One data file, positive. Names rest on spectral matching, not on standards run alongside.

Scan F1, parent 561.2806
    {148.076, 0.044} "C9H10NO+"
    {218.081, 0.040} "C12H12NO3+"
    {220.096, 0.391} "C12H14NO3+"
    {245.091, 0.062} "C13H13N2O3+"
    {247.107, 0.099} "C13H15N2O3+"
    {292.153, 0.050} "C16H22NO4+"
    {320.112, 0.042} "C16H18NO6+"
    {325.153, 0.056} "C19H21N2O3+"
    {367.164, 0.094} "C21H23N2O4+ (loss of C8H18O5)"
    {427.185, 1.000} "C23H27N2O6+ (loss of C6H14O3)"
    {487.206, 0.322} "C25H31N2O8+ (loss of C4H10O)"
    {501.258, 0.058} "C27H37N2O7+ (loss of C2H4O2)"
    {561.279, 0.967} "C29H41N2O9+ (precursor)"
Result: Ion C29H41N2O9+, likely [M+H]+ of C29H40N2O9; structure open. Retention time: 5.9 min.

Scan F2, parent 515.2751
    {220.132, 0.046}
    {246.148, 0.883} "C15H20NO2+"
    {389.185, 0.044}
    {415.202, 0.042} "C26H27N2O3+ (loss of C2H12O4)"
    {437.243, 0.045} "C26H33N2O4+ (loss of C2H6O3)"
    {455.253, 0.603} "C26H35N2O5+ (loss of C2H4O2)"
    {497.266, 0.071} "C28H37N2O6+ (loss of H2O)"
    {515.275, 1.000} "C28H39N2O7+ (precursor)"
Result: Ion C28H39N2O7+, likely [M+H]+ of C28H38N2O7; structure open. Retention time: 5.9 min.

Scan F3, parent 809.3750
    {103.118, 0.021}
    {167.070, 0.055} "C9H11O3+"
    {194.082, 0.033} "C10H12NO3+"
    {202.085, 0.021}
    {212.107, 0.029} "C14H14NO+"
    {222.112, 0.080} "C12H16NO3+"
    {226.891, 0.020}
    {251.117, 0.040} "C13H17NO4+•"
    {258.112, 0.098} "C15H16NO3+"
    {293.128, 0.174} "C18H17N2O2+"
    {353.149, 0.193} "C20H21N2O4+"
    {353.867, 0.022}
    {490.212, 0.054} "C31H28N3O3+"
    {522.238, 0.038} "C32H32N3O4+"
    {540.248, 0.172} "C32H34N3O5+"
    {647.230, 0.023} "C39H35O9+ (loss of C6H18N4O)"
    {689.328, 0.025} "C38H47N3O9+•"
    {746.461, 0.021}
    {749.354, 0.240} "C43H49N4O8+ (loss of C2H4O2)"
    {809.373, 1.000} "C45H53N4O10+ (precursor)"
Result: Ion C45H53N4O10+, likely [M+H]+ of C45H52N4O10; structure open. Retention time: 6.0 min.

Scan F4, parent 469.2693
    {348.158, 0.029}
    {349.191, 0.035} "C22H25N2O2+ (loss of C5H12O3)"
    {359.175, 0.030}
    {377.185, 0.279}
    {395.196, 0.041} "C23H27N2O4+ (loss of C4H10O)"
    {433.248, 0.139} "C27H33N2O3+ (loss of 2 H2O)"
    {451.258, 0.608} "C27H35N2O4+ (loss of H2O)"
    {469.270, 1.000} "C27H37N2O5+ (precursor)"
Result: Ion C27H37N2O5+, likely [M+H]+ of C27H36N2O5; structure open. Retention time: 6.0 min.

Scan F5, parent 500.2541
    {144.080, 0.041} "C10H10N+"
    {170.096, 0.130} "C12H12N+"
    {249.138, 0.054} "C17H17N2+"
    {251.154, 1.000} "C17H19N2+"
    {314.138, 0.133} "C18H20NO4+ (loss of C12H14N2)"
    {335.175, 0.189} "C21H23N2O2+ (loss of C9H11NO2)"
    {424.237, 0.043} "C28H30N3O+ (loss of C2H4O3)"
    {468.228, 0.099} "C29H30N3O3+ (loss of CH4O)"
    {500.253, 0.356} "C30H34N3O4+ (precursor)"
Result: The ion is C30H34N3O4+. Retention time: 6.1 min.

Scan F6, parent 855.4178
    {144.080, 0.073} "C10H10N+"
    {194.081, 0.040} "C10H12NO3+"
    {222.111, 0.071} "C10H14N4O2+•"
    {224.772, 0.027}
    {267.164, 0.033}
    {283.021, 0.035} "C10H7N2O8+"
    {311.175, 0.045} "C19H23N2O2+"
    {342.818, 0.027}
    {354.656, 0.032}
    {365.182, 0.032}
    {371.197, 0.156} "C21H27N2O4+"
    {515.210, 0.033}
    {526.274, 0.051}
    {586.289, 0.496}
    {642.615, 0.030}
    {740.454, 0.035}
    {795.392, 0.260}
    {855.416, 1.000} "C47H59N4O11+ (precursor)"
Result: Ion C47H59N4O11+, likely [M+H]+ of C47H58N4O11; structure open. Retention time: 6.1 min.

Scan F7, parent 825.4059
    {144.080, 0.058} "C10H10N+"
    {167.070, 0.037} "C9H11O3+"
    {194.081, 0.039} "C10H12NO3+"
    {222.112, 0.062} "C12H16NO3+"
    {281.165, 0.025} "C18H21N2O+"
    {341.185, 0.211} "C20H25N2O3+"
    {496.259, 0.071} "C31H34N3O3+"
    {556.279, 0.529} "C33H38N3O5+"
    {663.356, 0.029} "C40H47N4O5+ (loss of C6H10O5)"
    {705.362, 0.024}
    {765.383, 0.245} "C44H53N4O8+ (loss of C2H4O2)"
    {807.399, 0.024} "C46H55N4O9+ (loss of H2O)"
    {825.406, 1.000} "C46H57N4O10+ (precursor)"
Result: C46H56N4O10, [M+H]+: O=C(C)OC1C2(CC)C=CCN3CCC4(c5cc(C6(C(=O)OC)CC(CC(=O)CC)CN(C=O)CCc7c6[nH]c6ccccc76)c(OC)cc5N(C)C4C1(O)C(=O)OC)C32 or an isomer (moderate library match). Retention time: 6.2 min.

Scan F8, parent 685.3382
    {82.870, 0.011}
    {103.114, 0.011}
    {151.976, 0.010}
    {200.993, 0.012}
    {268.096, 0.022}
    {335.174, 0.141} "C21H23N2O2+"
    {349.155, 0.028} "C21H21N2O3+"
    {351.169, 0.204} "C21H23N2O3+"
    {365.182, 0.015} "C17H25N4O5+"
    {385.191, 0.033} "C25H25N2O2+"
    {429.086, 0.012}
    {444.263, 0.016}
    {511.259, 0.132} "C32H35N2O4+ (loss of C10H10N2O)"
    {642.295, 0.015} "C40H40N3O5+ (loss of C2H5N)"
    {653.311, 0.015} "C41H41N4O4+ (loss of CH4O)"
    {685.337, 1.000} "C42H45N4O5+ (precursor)"
Result: The ion is C42H45N4O5+. This ion alone may not settle the call. Retention time: 6.3 min.

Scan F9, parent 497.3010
    {309.159, 1.000} "C19H21N2O2+ (loss of C10H20O3)"
    {366.206, 0.044} "C23H28NO3+ (loss of C6H13NO2)"
    {377.222, 0.154} "C24H29N2O2+ (loss of C5H12O3)"
    {451.295, 0.288} "C28H39N2O3+ (loss of CH2O2)"
    {497.300, 0.583} "C29H41N2O5+ (precursor)"
Result: Ion C29H41N2O5+, likely [M+H]+ of C29H40N2O5; structure open. Retention time: 6.6 min.

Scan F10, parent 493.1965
    {122.059, 0.022} "C7H8NO+"
    {124.076, 0.088} "C7H10NO+"
    {130.065, 0.076} "C9H8N+"
    {137.023, 0.031} "C7H5O3+"
    {139.039, 0.032} "C7H7O3+"
    {164.070, 0.057} "C9H10NO2+"
    {166.086, 0.063} "C9H12NO2+"
    {184.075, 0.031} "C12H10NO+"
    {208.096, 0.041}
    {234.127, 0.045} "C17H16N+"
    {248.107, 0.082} "C17H14NO+"
    {258.112, 0.022} "C15H16NO3+"
    {262.122, 0.121} "C18H16NO+"
    {280.132, 0.029} "C18H18NO2+"
    {286.107, 0.040} "C16H16NO4+"
    {290.118, 0.084} "C19H16NO2+"
    {294.147, 0.076} "C16H22O5+•"
    {304.132, 0.037} "C17H20O5+•"
    {307.143, 0.041} "C19H19N2O2+ (loss of C8H10O5)"
    {320.113, 0.063} "C16H18NO6+ (loss of C11H11NO)"
    {322.143, 0.141} "C20H20NO3+ (loss of C7H9NO4)"
    {337.153, 0.039} "C17H23NO6+•"
    {338.162, 0.038} "C17H24NO6+ (loss of C10H5NO)"
    {447.192, 0.040} "C26H27N2O5+ (loss of CH2O2)"
    {451.186, 0.059} "C25H27N2O6+ (loss of C2H2O)"
    {457.175, 0.023} "C27H25N2O5+ (loss of 2 H2O)"
    {475.187, 0.029} "C27H27N2O6+ (loss of H2O)"
    {493.196, 1.000} "C27H29N2O7+ (precursor)"
Result: Ion C27H29N2O7+, likely [M+H]+ of C27H28N2O7; structure open. Retention time: 6.8 min.

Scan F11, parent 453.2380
    {130.065, 0.115} "C9H8N+"
    {164.071, 0.068} "C9H10NO2+"
    {220.112, 0.042} "C16H14N+"
    {224.091, 0.098} "C11H14NO4+"
    {234.128, 0.082} "C17H16N+"
    {238.121, 0.054}
    {238.144, 0.063} "C13H20NO3+"
    {248.106, 0.133} "C17H14NO+"
    {262.122, 0.232} "C18H16NO+ (loss of C8H17NO4)"
    {266.114, 0.064}
    {266.140, 0.104} "C17H18N2O+•"
    {280.154, 1.000} "C15H22NO4+ (loss of C11H11NO)"
    {290.116, 0.238} "C19H16NO2+ (loss of C7H17NO3)"
    {294.148, 0.128} "C19H20NO2+ (loss of C7H13NO3)"
    {304.132, 0.048} "C20H18NO2+ (loss of C6H15NO3)"
    {319.144, 0.059} "C20H19N2O2+ (loss of C6H14O3)"
    {322.142, 0.284}
    {351.168, 0.079}
    {379.201, 0.074} "C23H27N2O3+ (loss of C3H6O2)"
    {411.225, 0.068}
    {421.212, 0.103} "C25H29N2O4+ (loss of CH4O)"
    {453.237, 0.997} "C26H33N2O5+ (precursor)"
Result: Ion C26H33N2O5+, likely [M+H]+ of C26H32N2O5; structure open. Retention time: 6.9 min.

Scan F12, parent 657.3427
    {120.081, 0.244} "C8H10N+"
    {122.097, 0.092} "C8H12N+"
    {249.138, 0.197} "C17H17N2+"
    {250.146, 0.081}
    {261.139, 0.056} "C18H17N2+"
    {262.146, 0.065}
    {289.132, 0.120} "C16H19NO4+•"
    {321.159, 0.915} "C20H21N2O2+"
    {323.175, 0.054} "C20H23N2O2+"
    {347.175, 0.057} "C22H23N2O2+"
    {349.191, 0.049} "C22H25N2O2+"
    {373.153, 0.070}
    {375.169, 0.095} "C23H23N2O3+"
    {378.170, 0.103} "C23H24NO4+"
    {390.169, 0.313} "C24H24NO4+"
    {405.180, 0.178} "C24H25N2O4+"
    {407.196, 1.000} "C24H27N2O4+"
    {580.290, 0.086}
    {593.289, 0.043} "C39H37N4O2+ (loss of C2H8O2)"
    {597.322, 0.186} "C39H41N4O2+ (loss of C2H4O2)"
    {608.291, 0.094} "C40H38N3O3+ (loss of CH7NO)"
    {625.317, 0.247} "C40H41N4O3+ (loss of CH4O)"
    {628.316, 0.062} "C40H42N3O4+ (loss of CH3N)"
    {640.315, 0.177} "C41H42N3O4+ (loss of NH3)"
    {657.342, 0.980} "C41H45N4O4+ (precursor)"
Result: Ion C41H45N4O4+, likely [M+H]+ of C41H44N4O4; structure open. Retention time: 7.0 min.

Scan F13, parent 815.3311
    {107.049, 0.299} "C7H7O+"
    {109.028, 0.154} "C6H5O2+"
    {125.023, 0.077} "C6H5O3+"
    {139.039, 0.296} "C7H7O3+"
    {149.059, 0.131} "C9H9O2+"
    {151.039, 0.122} "C8H7O3+"
    {159.044, 0.045} "C10H7O2+"
    {165.054, 0.504} "C9H9O3+"
    {167.070, 0.097} "C9H11O3+"
    {177.054, 1.000} "C10H9O3+"
    {181.085, 0.045} "C10H13O3+"
    {191.070, 0.050} "C11H11O3+"
    {195.065, 0.170} "C10H11O4+"
    {207.101, 0.089} "C12H15O3+"
    {209.080, 0.748} "C11H13O4+"
    {251.127, 0.090} "C14H19O4+"
Result: The ion is C38H55O19+. Retention time: 7.3 min.

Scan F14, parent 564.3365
    {107.049, 0.365} "C7H7O+"
    {109.029, 0.054} "C6H5O2+"
    {109.065, 0.050} "C7H9O+"
    {139.039, 0.077} "C7H7O3+"
    {149.059, 0.052} "C9H9O2+"
    {151.039, 0.108} "C8H7O3+"
    {165.054, 0.280} "C9H9O3+"
    {167.070, 0.044} "C9H11O3+"
    {177.054, 0.866} "C10H9O3+"
    {181.086, 0.040} "C10H13O3+"
    {181.122, 0.080} "C11H17O2+"
    {183.065, 0.045} "C9H11O4+"
    {195.065, 0.182} "C10H11O4+"
    {207.101, 0.299} "C12H15O3+"
    {209.081, 1.000} "C11H13O4+"
    {213.112, 0.083} "C11H17O4+"
    {251.127, 0.441} "C14H19O4+"
    {265.143, 0.124} "C15H21O4+"
    {283.153, 0.153} "C15H23O5+"
Result: Ion C27H50NO11+, likely [M+NH4]+ of C27H46O11; structure open. Retention time: 7.3 min.
Chance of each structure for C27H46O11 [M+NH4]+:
  C=CC1C(OC2OC(CO)C(O)C(O)C2O)OC=C(C(=O)OC)C1CC(OCCCC)OCCCCCC (in silico) 0.13
  none of these 0.87

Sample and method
Organism: Catharanthus roseus
Acquired on: Orbitrap Fusion
Setting: botanical garden, adult live plants
Material: stem
Study: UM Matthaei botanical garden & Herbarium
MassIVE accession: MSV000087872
